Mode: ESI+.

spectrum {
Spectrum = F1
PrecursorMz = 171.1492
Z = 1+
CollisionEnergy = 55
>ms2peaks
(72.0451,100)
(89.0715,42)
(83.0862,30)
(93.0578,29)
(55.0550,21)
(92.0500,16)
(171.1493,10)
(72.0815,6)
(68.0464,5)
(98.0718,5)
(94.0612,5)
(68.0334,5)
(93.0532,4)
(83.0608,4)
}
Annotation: Ion C9H19N2O+, likely [M+H]+ of C9H18N2O; structure open. RT 976 s.
Assigned peaks: 171.1493 C9H19N2O+ (precursor); 93.0578 C6H7N+•; 92.0500 C6H6N+ (C3H13NO lost); 89.0715 C3H9N2O+ (C6H10 lost); 83.0862 C6H11+ (C3H8N2O lost); 83.0608 C4H7N2+ (C5H12O lost); 72.0815 C4H10N+ (C5H9NO lost); 72.0451 C3H6NO+ (C6H13N lost); 55.0550 C4H7+ (C5H12N2O lost)
Candidates for C9H18N2O [M+H]+, with the chance of each: 3-Cyclohexyl-1,1-dimethylurea, CN(C)C(=O)NC1CCCCC1 (25%); something else (75%)

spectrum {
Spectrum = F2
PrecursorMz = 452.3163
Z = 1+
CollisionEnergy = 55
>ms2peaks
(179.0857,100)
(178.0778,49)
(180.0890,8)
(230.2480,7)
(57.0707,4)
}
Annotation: Composition C29H42NO3+; not identified further. RT 975 s.
Assigned peaks: 230.2480 C14H32NO+; 179.0857 C14H11+; 178.0778 C14H10+•; 57.0707 C4H9+

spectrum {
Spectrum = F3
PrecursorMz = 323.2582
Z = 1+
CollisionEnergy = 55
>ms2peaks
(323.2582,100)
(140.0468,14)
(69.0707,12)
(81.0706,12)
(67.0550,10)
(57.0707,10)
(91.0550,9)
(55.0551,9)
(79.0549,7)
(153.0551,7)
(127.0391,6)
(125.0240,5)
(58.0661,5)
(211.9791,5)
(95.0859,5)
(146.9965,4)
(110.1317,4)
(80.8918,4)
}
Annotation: Ion C20H35O3+, likely [M+H]+ of C20H34O3; structure open. RT 968 s.
Assigned peaks: 323.2582 C20H35O3+ (precursor); 153.0551 C8H9O3+ (C12H26 lost); 140.0468 C7H8O3+•; 127.0391 C6H7O3+ (C14H28 lost); 125.0240 C6H5O3+ (C14H30 lost); 95.0859 C7H11+; 91.0550 C7H7+; 81.0706 C6H9+; 79.0549 C6H7+; 69.0707 C5H9+; 67.0550 C5H7+; 57.0707 C4H9+; 55.0551 C4H7+
Candidates for C20H34O3 [M+H]+, with the chance of each: CCCCCCCCCCCCCCc1cc(OC)cc(=O)o1 (in silico) (7%); CCCCCCCCCCCCCCc1oc(=O)cc(O)c1C (in silico) (6%); COc1cc(CCCCCCCCCCCC(C)C)oc(=O)c1 (in silico) (3%); something else (84%)

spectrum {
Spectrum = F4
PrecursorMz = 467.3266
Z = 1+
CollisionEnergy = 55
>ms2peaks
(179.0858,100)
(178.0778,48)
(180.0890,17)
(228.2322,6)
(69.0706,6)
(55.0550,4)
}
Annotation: Composition C29H43N2O3+; not identified further. This ion alone may not settle the call. RT 974 s.
Assigned peaks: 179.0858 C14H11+; 178.0778 C14H10+•; 69.0706 C5H9+; 55.0550 C4H7+

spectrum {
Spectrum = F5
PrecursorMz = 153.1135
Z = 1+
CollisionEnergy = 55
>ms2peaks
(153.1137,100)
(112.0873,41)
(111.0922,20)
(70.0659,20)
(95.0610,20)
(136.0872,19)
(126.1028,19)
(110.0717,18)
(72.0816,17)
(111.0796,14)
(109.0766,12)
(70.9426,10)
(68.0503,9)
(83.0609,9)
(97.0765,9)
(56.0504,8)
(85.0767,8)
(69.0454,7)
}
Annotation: Composition C7H13N4+; not identified further. RT 971 s.
Assigned peaks: 153.1137 C7H13N4+ (precursor); 136.0872 C7H10N3+ (NH3 lost); 126.1028 C6H12N3+ (HCN lost); 112.0873 C5H10N3+ (C2H3N lost); 111.0922 C6H11N2+ (CH2N2 lost); 110.0717 C5H8N3+ (C2H5N lost); 109.0766 C6H9N2+ (CH4N2 lost); 97.0765 C5H9N2+ (C2H4N2 lost); 95.0610 C5H7N2+ (C2H6N2 lost); 85.0767 C4H9N2+ (C3H4N2 lost); 83.0609 C4H7N2+ (C3H6N2 lost); 72.0816 C4H10N+ (C3H3N3 lost); 70.0659 C4H8N+ (C3H5N3 lost); 69.0454 C3H5N2+ (C4H8N2 lost); 68.0503 C4H6N+ (C3H7N3 lost); 56.0504 C3H6N+ (C4H7N3 lost)

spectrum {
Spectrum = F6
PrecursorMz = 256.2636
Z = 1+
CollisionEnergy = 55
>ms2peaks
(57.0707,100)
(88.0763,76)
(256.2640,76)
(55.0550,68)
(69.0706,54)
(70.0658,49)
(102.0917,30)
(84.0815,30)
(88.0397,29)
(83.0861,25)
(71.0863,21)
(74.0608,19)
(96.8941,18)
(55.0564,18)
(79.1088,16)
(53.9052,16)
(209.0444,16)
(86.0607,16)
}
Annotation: Ion C16H34NO+, likely [M+H]+ of C16H33NO; structure open. RT 970 s.
Assigned peaks: 256.2640 C16H34NO+ (precursor); 102.0917 C5H12NO+ (C11H22 lost); 88.0763 C4H10NO+ (C12H24 lost); 86.0607 C4H8NO+ (C12H26 lost); 84.0815 C5H10N+ (C11H24O lost); 83.0861 C6H11+ (C10H23NO lost); 74.0608 C3H8NO+ (C13H26 lost); 71.0863 C5H11+ (C11H23NO lost); 70.0658 C4H8N+ (C12H26O lost); 69.0706 C5H9+ (C11H25NO lost); 57.0707 C4H9+ (C12H25NO lost); 55.0550 C4H7+

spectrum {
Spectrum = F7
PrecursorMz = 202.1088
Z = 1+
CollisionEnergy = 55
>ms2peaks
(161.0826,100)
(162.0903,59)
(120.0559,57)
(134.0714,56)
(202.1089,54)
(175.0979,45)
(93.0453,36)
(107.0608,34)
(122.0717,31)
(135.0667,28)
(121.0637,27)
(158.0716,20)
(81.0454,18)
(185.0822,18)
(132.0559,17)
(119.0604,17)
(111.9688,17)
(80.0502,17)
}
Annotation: Composition C10H12N5+; not identified further. RT 967 s.
Assigned peaks: 202.1089 C10H12N5+ (precursor); 185.0822 C10H9N4+ (NH3 lost); 175.0979 C9H11N4+ (HCN lost); 162.0903 C8H10N4+•; 161.0826 C8H9N4+ (C2H3N lost); 158.0716 C9H8N3+ (CH4N2 lost); 135.0667 C6H7N4+ (C4H5N lost); 134.0714 C7H8N3+ (C3H4N2 lost); 132.0559 C7H6N3+ (C3H6N2 lost); 122.0717 C6H8N3+ (C4H4N2 lost); 121.0637 C6H7N3+•; 120.0559 C6H6N3+ (C4H6N2 lost); 119.0604 C7H7N2+ (C3H5N3 lost); 107.0608 C6H7N2+ (C4H5N3 lost); 93.0453 C5H5N2+ (C5H7N3 lost); 81.0454 C4H5N2+ (C6H7N3 lost); 80.0502 C5H6N+ (C5H6N4 lost)

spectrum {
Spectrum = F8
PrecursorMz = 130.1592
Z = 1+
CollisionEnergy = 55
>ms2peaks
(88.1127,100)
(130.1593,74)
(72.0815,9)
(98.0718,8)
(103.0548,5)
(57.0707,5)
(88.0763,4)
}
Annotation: Composition C8H20N+; not identified further. RT 968 s.
Assigned peaks: 130.1593 C8H20N+ (precursor); 88.1127 C5H14N+ (C3H6 lost); 72.0815 C4H10N+ (C4H10 lost); 57.0707 C4H9+ (C4H11N lost)

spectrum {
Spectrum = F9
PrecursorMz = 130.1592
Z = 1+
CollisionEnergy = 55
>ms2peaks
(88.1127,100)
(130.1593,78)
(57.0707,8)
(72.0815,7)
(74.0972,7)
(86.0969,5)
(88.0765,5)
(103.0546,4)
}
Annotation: Composition C8H20N+; not identified further. Class: Organonitrogen compounds. RT 978 s.
Assigned peaks: 130.1593 C8H20N+ (precursor); 88.1127 C5H14N+ (C3H6 lost); 86.0969 C5H12N+ (C3H8 lost); 74.0972 C4H12N+ (C4H8 lost); 72.0815 C4H10N+ (C4H10 lost); 57.0707 C4H9+ (C4H11N lost)

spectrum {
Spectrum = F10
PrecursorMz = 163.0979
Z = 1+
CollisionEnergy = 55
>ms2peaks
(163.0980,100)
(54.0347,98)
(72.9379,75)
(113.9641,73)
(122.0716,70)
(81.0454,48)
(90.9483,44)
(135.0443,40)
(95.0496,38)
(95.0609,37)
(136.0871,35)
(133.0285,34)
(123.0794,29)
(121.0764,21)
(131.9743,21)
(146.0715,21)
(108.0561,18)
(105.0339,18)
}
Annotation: Composition C8H11N4+; not identified further. RT 965 s.
Assigned peaks: 163.0980 C8H11N4+ (precursor); 146.0715 C8H8N3+ (NH3 lost); 136.0871 C7H10N3+ (HCN lost); 123.0794 C6H9N3+•; 122.0716 C6H8N3+ (C2H3N lost); 121.0764 C7H9N2+ (CH2N2 lost); 108.0561 C5H6N3+ (C3H5N lost); 95.0609 C5H7N2+ (C3H4N2 lost); 81.0454 C4H5N2+ (C4H6N2 lost); 54.0347 C3H4N+ (C5H7N3 lost)

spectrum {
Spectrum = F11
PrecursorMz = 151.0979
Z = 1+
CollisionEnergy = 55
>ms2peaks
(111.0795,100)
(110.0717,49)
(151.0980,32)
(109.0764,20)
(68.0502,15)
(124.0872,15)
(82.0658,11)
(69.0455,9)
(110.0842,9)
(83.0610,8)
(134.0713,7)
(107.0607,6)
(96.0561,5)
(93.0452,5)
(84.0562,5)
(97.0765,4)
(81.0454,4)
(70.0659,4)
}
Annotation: Composition C7H11N4+; not identified further. RT 975 s.
Assigned peaks: 151.0980 C7H11N4+ (precursor); 134.0713 C7H8N3+ (NH3 lost); 124.0872 C6H10N3+ (HCN lost); 110.0717 C5H8N3+ (C2H3N lost); 109.0764 C6H9N2+ (CH2N2 lost); 107.0607 C6H7N2+ (CH4N2 lost); 97.0765 C5H9N2+ (C2H2N2 lost); 96.0561 C4H6N3+ (C3H5N lost); 93.0452 C5H5N2+ (C2H6N2 lost); 84.0562 C3H6N3+ (C4H5N lost); 83.0610 C4H7N2+ (C3H4N2 lost); 82.0658 C5H8N+ (C2H3N3 lost); 81.0454 C4H5N2+ (C3H6N2 lost); 70.0659 C4H8N+ (C3H3N3 lost); 69.0455 C3H5N2+ (C4H6N2 lost); 68.0502 C4H6N+ (C3H5N3 lost)

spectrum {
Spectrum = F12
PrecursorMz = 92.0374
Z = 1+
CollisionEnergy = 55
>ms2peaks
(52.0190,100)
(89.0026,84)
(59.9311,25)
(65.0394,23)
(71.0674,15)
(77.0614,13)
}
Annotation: Unassigned. RT 965 s.

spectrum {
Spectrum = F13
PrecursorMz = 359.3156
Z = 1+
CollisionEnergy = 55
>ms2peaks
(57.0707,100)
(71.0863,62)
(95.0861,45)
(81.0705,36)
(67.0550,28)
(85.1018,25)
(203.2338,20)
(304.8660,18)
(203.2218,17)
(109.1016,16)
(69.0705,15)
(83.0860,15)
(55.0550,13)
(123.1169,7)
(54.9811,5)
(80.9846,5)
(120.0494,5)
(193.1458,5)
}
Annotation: Lipid MG 18:0 (C21H42O4, [M+H]+); chains and positions are not fixed. RT 970 s.
Assigned peaks: 123.1169 C9H15+; 109.1016 C8H13+; 95.0861 C7H11+; 85.1018 C6H13+; 83.0860 C6H11+; 81.0705 C6H9+; 71.0863 C5H11+; 69.0705 C5H9+; 67.0550 C5H7+; 57.0707 C4H9+; 55.0550 C4H7+

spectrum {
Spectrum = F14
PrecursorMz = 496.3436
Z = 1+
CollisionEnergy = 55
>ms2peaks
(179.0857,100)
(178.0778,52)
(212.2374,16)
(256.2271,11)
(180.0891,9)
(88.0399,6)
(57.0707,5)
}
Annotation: Composition C31H46NO4+; not identified further. Class: Fluorenes. RT 972 s.
Assigned peaks: 212.2374 C14H30N+; 179.0857 C14H11+; 178.0778 C14H10+•; 88.0399 C3H6NO2+; 57.0707 C4H9+

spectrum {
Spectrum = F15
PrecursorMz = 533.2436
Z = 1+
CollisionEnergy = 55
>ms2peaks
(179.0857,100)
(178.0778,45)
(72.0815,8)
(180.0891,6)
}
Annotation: Composition C34H33N2O4+; not identified further. RT 976 s.
Assigned peaks: 179.0857 C14H11+; 178.0778 C14H10+•; 72.0815 C4H10N+

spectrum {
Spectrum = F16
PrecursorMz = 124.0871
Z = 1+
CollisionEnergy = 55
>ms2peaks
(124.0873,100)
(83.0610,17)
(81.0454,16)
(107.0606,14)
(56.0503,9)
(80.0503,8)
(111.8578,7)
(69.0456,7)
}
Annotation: Composition C6H10N3+; not identified further. RT 967 s.
Assigned peaks: 124.0873 C6H10N3+ (precursor); 107.0606 C6H7N2+ (NH3 lost); 83.0610 C4H7N2+ (C2H3N lost); 81.0454 C4H5N2+ (C2H5N lost); 80.0503 C5H6N+ (CH4N2 lost); 69.0456 C3H5N2+ (C3H5N lost); 56.0503 C3H6N+ (C3H4N2 lost)

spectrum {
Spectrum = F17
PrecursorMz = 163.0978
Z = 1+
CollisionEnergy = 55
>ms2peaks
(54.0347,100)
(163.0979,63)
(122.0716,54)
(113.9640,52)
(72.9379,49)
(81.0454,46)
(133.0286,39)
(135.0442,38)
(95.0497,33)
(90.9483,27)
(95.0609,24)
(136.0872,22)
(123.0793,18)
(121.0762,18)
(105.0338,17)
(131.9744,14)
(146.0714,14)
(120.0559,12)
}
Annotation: Composition C8H11N4+; not identified further. RT 975 s.
Assigned peaks: 163.0979 C8H11N4+ (precursor); 146.0714 C8H8N3+ (NH3 lost); 136.0872 C7H10N3+ (HCN lost); 123.0793 C6H9N3+•; 122.0716 C6H8N3+ (C2H3N lost); 121.0762 C7H9N2+ (CH2N2 lost); 120.0559 C6H6N3+ (C2H5N lost); 95.0609 C5H7N2+ (C3H4N2 lost); 81.0454 C4H5N2+ (C4H6N2 lost); 54.0347 C3H4N+ (C5H7N3 lost)

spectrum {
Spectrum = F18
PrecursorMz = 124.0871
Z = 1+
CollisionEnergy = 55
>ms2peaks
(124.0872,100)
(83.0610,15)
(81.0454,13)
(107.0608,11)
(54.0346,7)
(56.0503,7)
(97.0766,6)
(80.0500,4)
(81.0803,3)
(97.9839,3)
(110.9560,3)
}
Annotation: Composition C6H10N3+; not identified further. RT 978 s.
Assigned peaks: 124.0872 C6H10N3+ (precursor); 107.0608 C6H7N2+ (NH3 lost); 97.0766 C5H9N2+ (HCN lost); 83.0610 C4H7N2+ (C2H3N lost); 81.0454 C4H5N2+ (C2H5N lost); 80.0500 C5H6N+ (CH4N2 lost); 56.0503 C3H6N+ (C3H4N2 lost); 54.0346 C3H4N+ (C3H6N2 lost)

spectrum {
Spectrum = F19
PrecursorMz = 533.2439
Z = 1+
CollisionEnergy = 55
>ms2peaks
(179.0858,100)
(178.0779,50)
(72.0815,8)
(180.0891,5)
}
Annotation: Composition C34H33N2O4+; not identified further. RT 961 s.
Assigned peaks: 179.0858 C14H11+; 178.0779 C14H10+•; 72.0815 C4H10N+

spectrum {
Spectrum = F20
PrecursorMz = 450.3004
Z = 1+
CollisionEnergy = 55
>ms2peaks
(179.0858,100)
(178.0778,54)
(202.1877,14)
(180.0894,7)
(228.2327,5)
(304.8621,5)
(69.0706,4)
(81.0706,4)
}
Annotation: Composition C29H40NO3+; not identified further. RT 972 s.
Assigned peaks: 228.2327 C14H30NO+; 179.0858 C14H11+; 178.0778 C14H10+•; 81.0706 C6H9+; 69.0706 C5H9+

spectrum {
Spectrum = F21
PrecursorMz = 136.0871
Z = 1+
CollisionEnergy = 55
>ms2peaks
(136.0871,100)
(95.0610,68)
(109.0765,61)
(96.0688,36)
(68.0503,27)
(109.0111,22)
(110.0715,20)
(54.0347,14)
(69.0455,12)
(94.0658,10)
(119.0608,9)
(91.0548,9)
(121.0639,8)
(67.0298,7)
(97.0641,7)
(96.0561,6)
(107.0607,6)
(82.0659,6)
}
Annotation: Composition C7H10N3+; not identified further. RT 969 s.
Assigned peaks: 136.0871 C7H10N3+ (precursor); 121.0639 C6H7N3+•; 119.0608 C7H7N2+ (NH3 lost); 110.0715 C5H8N3+ (C2H2 lost); 109.0765 C6H9N2+ (HCN lost); 107.0607 C6H7N2+ (CH3N lost); 96.0561 C4H6N3+ (C3H4 lost); 95.0610 C5H7N2+ (C2H3N lost); 94.0658 C6H8N+ (CH2N2 lost); 82.0659 C5H8N+ (C2H2N2 lost); 69.0455 C3H5N2+ (C4H5N lost); 68.0503 C4H6N+ (C3H4N2 lost); 67.0298 C3H3N2+ (C4H7N lost); 54.0347 C3H4N+ (C4H6N2 lost)

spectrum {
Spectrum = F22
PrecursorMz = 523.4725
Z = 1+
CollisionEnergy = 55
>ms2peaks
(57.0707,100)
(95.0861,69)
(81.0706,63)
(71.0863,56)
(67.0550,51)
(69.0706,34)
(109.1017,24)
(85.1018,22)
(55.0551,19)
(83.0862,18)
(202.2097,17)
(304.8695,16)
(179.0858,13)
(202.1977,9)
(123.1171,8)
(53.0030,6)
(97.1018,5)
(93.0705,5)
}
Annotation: Ion C33H63O4+, likely [M+H-H2O]+ of C33H64O5; structure open. RT 971 s.
Assigned peaks: 123.1171 C9H15+; 109.1017 C8H13+; 97.1018 C7H13+; 95.0861 C7H11+; 93.0705 C7H9+; 85.1018 C6H13+; 83.0862 C6H11+; 81.0706 C6H9+; 71.0863 C5H11+; 69.0706 C5H9+; 67.0550 C5H7+; 57.0707 C4H9+; 55.0551 C4H7+; 53.0030 C3HO+

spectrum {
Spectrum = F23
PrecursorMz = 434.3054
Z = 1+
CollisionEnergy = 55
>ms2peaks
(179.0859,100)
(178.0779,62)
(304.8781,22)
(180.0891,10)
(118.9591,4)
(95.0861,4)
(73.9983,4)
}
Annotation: Composition C29H40NO2+; not identified further. This ion alone may not settle the call. RT 977 s.
Assigned peaks: 179.0859 C14H11+; 178.0779 C14H10+•; 95.0861 C7H11+

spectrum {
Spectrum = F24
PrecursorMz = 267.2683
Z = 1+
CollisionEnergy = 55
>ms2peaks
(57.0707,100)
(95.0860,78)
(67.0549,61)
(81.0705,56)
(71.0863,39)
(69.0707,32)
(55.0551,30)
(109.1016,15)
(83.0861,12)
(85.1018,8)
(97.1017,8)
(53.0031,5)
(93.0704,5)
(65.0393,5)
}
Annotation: Composition C18H35O+; not identified further. RT 973 s.
Assigned peaks: 109.1016 C8H13+ (C10H22O lost); 97.1017 C7H13+ (C11H22O lost); 95.0860 C7H11+ (C11H24O lost); 93.0704 C7H9+ (C11H26O lost); 85.1018 C6H13+ (C12H22O lost); 83.0861 C6H11+ (C12H24O lost); 81.0705 C6H9+ (C12H26O lost); 71.0863 C5H11+ (C13H24O lost); 69.0707 C5H9+ (C13H26O lost); 67.0549 C5H7+; 65.0393 C5H5+; 57.0707 C4H9+; 55.0551 C4H7+

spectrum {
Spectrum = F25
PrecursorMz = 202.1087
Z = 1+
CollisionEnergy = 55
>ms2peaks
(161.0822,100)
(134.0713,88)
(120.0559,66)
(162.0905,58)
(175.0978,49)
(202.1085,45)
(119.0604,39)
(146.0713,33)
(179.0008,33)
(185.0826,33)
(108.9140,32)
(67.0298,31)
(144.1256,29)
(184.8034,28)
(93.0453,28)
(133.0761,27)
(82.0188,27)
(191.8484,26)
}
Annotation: Composition C10H12N5+; not identified further. RT 978 s.
Assigned peaks: 202.1085 C10H12N5+ (precursor); 185.0826 C10H9N4+ (NH3 lost); 175.0978 C9H11N4+ (HCN lost); 162.0905 C8H10N4+•; 161.0822 C8H9N4+ (C2H3N lost); 146.0713 C8H8N3+ (C2H4N2 lost); 134.0713 C7H8N3+ (C3H4N2 lost); 133.0761 C8H9N2+ (C2H3N3 lost); 120.0559 C6H6N3+ (C4H6N2 lost); 119.0604 C7H7N2+ (C3H5N3 lost); 93.0453 C5H5N2+ (C5H7N3 lost); 67.0298 C3H3N2+ (C7H9N3 lost)

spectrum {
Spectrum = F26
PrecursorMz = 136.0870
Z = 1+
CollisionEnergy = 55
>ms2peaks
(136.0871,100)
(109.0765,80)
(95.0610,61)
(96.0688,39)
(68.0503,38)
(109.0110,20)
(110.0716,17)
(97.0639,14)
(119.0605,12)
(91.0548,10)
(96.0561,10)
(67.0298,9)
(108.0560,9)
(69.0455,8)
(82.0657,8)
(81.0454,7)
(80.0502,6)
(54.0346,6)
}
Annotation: Composition C7H10N3+; not identified further. RT 980 s.
Assigned peaks: 136.0871 C7H10N3+ (precursor); 119.0605 C7H7N2+ (NH3 lost); 110.0716 C5H8N3+ (C2H2 lost); 109.0765 C6H9N2+ (HCN lost); 108.0560 C5H6N3+ (C2H4 lost); 96.0561 C4H6N3+ (C3H4 lost); 95.0610 C5H7N2+ (C2H3N lost); 82.0657 C5H8N+ (C2H2N2 lost); 81.0454 C4H5N2+ (C3H5N lost); 80.0502 C5H6N+ (C2H4N2 lost); 69.0455 C3H5N2+ (C4H5N lost); 68.0503 C4H6N+ (C3H4N2 lost); 67.0298 C3H3N2+ (C4H7N lost); 54.0346 C3H4N+ (C4H6N2 lost)

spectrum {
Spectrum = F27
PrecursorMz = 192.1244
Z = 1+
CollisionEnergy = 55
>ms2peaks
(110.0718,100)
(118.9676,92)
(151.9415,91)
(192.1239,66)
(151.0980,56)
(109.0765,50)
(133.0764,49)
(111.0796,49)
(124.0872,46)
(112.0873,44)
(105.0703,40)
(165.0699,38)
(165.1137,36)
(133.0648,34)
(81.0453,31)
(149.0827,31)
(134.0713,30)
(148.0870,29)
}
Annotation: Composition C9H14N5+; not identified further. RT 966 s.
Assigned peaks: 192.1239 C9H14N5+ (precursor); 165.1137 C8H13N4+ (HCN lost); 151.0980 C7H11N4+ (C2H3N lost); 149.0827 C7H9N4+ (C2H5N lost); 148.0870 C8H10N3+ (CH4N2 lost); 134.0713 C7H8N3+ (C2H6N2 lost); 133.0764 C8H9N2+ (CH5N3 lost); 133.0648 C7H7N3+•; 124.0872 C6H10N3+ (C3H4N2 lost); 112.0873 C5H10N3+ (C4H4N2 lost); 110.0718 C5H8N3+ (C4H6N2 lost); 109.0765 C6H9N2+ (C3H5N3 lost); 81.0453 C4H5N2+ (C5H9N3 lost)

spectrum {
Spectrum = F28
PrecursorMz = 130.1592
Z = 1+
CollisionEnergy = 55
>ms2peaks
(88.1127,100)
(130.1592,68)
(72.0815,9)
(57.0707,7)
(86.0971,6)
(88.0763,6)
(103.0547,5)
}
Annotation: Composition C8H20N+; not identified further. Class: Organonitrogen compounds. RT 958 s.
Assigned peaks: 130.1592 C8H20N+ (precursor); 88.1127 C5H14N+ (C3H6 lost); 86.0971 C5H12N+ (C3H8 lost); 72.0815 C4H10N+ (C4H10 lost); 57.0707 C4H9+ (C4H11N lost)

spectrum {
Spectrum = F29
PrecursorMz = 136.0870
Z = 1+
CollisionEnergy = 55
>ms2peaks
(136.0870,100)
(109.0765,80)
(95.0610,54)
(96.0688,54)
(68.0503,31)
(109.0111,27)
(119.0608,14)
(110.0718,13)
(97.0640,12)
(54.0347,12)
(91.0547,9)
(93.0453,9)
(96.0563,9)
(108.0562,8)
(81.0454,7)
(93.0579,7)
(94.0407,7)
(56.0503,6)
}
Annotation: Composition C7H10N3+; not identified further. RT 958 s.
Assigned peaks: 136.0870 C7H10N3+ (precursor); 119.0608 C7H7N2+ (NH3 lost); 110.0718 C5H8N3+ (C2H2 lost); 109.0765 C6H9N2+ (HCN lost); 108.0562 C5H6N3+ (C2H4 lost); 96.0563 C4H6N3+ (C3H4 lost); 95.0610 C5H7N2+ (C2H3N lost); 94.0407 C4H4N3+ (C3H6 lost); 93.0453 C5H5N2+ (C2H5N lost); 81.0454 C4H5N2+ (C3H5N lost); 68.0503 C4H6N+ (C3H4N2 lost); 56.0503 C3H6N+ (C4H4N2 lost); 54.0347 C3H4N+ (C4H6N2 lost)

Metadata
Source: Bacteroides fragilis
Instrument: Thermo Q-Exactive HF
Strain: ATCC 25285
Material: microbial cells
Method: Fmoc-derivatization-LC-HRMS
Time: 24 h
Treatment: 13C-labelled inulin tracer
Run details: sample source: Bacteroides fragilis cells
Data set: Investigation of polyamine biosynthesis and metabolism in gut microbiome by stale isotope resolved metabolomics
